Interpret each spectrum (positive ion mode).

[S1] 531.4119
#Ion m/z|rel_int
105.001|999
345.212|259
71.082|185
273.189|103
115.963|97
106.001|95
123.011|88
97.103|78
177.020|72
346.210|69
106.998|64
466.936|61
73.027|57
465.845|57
Ion C30H59O5S+, likely [M+H]+ of C30H58O5S; structure open. Likely class: Carboxylic acids and derivatives. Confidence 0.93. Elutes at 5.8 min.
Chance of each structure for C30H58O5S [M+H]+: Didodecyl 3,3'-sulphinylbispropionate, CCCCCCCCCCCCOC(=O)CC[S+]([O-])CCC(=O)OCCCCCCCCCCCC: 0.30; CCCCCCCCCCCCOC(=O)CCSCCC(=O)OCCCCCCC(O)CCCCC: 0.04; CCCCCCCCCCCCOC(=O)CCSCC(O)C(=O)OCCCCCCCCCCCC: 0.03; CCCCCCCCCCCCOC(=O)CCSCCC(=O)OCCCCCCCCCCCCO (in silico): 0.03; none of these: 0.60

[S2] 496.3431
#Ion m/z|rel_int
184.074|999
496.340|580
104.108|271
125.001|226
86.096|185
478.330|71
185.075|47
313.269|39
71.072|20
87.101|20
The ion is C24H51NO7P+. Likely class: Glycerophospholipids. Confidence 0.99. Elutes at 3.9 min.

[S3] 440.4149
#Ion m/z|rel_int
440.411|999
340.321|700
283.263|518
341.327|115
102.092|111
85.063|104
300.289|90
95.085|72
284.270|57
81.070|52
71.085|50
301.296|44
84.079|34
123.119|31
Ion C27H54NO3+, likely [M+H]+ of C27H53NO3; structure open. Confidence 0.93. Elutes at 4.1 min.
Chance of each structure for C27H53NO3 [M+H]+: CCCCCCCCCCCCCCCC(=O)OCCN1C(C)(C)CC(O)CC1(C)C (in silico): 0.20; none of these: 0.80

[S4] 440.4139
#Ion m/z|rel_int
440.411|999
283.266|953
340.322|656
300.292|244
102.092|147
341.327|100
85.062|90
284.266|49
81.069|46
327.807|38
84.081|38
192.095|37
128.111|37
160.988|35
Ion C27H54NO3+, likely [M+H]+ of C27H53NO3; structure open. Confidence 0.93. Elutes at 4.1 min.
Chance of each structure for C27H53NO3 [M+H]+: CCCCCCCCCCCCCCCC(=O)OCCN1C(C)(C)CC(O)CC1(C)C (in silico): 0.20; none of these: 0.80

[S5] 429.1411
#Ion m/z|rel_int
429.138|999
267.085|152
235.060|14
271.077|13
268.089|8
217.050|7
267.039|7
Ion C17H26NaO11+, likely [M+Na]+ of C17H26O11; structure open. Likely class: Prenol lipids. Confidence 0.91. Elutes at 1.9 min.
Chance of each structure for C17H26O11 [M+Na]+: 10-Hydroxyloganin, COC(=O)C1=COC(OC2OC(CO)C(O)C(O)C2O)C2C1CC(O)C2CO: 0.05; 6beta-hydroxyloganin, COC(=O)C1=COC(OC2OC(CO)C(O)C(O)C2O)C2C(C)C(O)C(O)C12: 0.05; none of these: 0.90

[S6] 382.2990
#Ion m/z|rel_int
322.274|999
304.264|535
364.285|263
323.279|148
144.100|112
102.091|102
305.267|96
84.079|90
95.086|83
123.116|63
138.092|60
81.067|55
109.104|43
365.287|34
The ion is C22H40NO4+. Confidence 1.00. Elutes at 3.7 min.

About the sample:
Mass spectrometer: Maxis II HD Bruker q-TOF
Run type: standard
Title: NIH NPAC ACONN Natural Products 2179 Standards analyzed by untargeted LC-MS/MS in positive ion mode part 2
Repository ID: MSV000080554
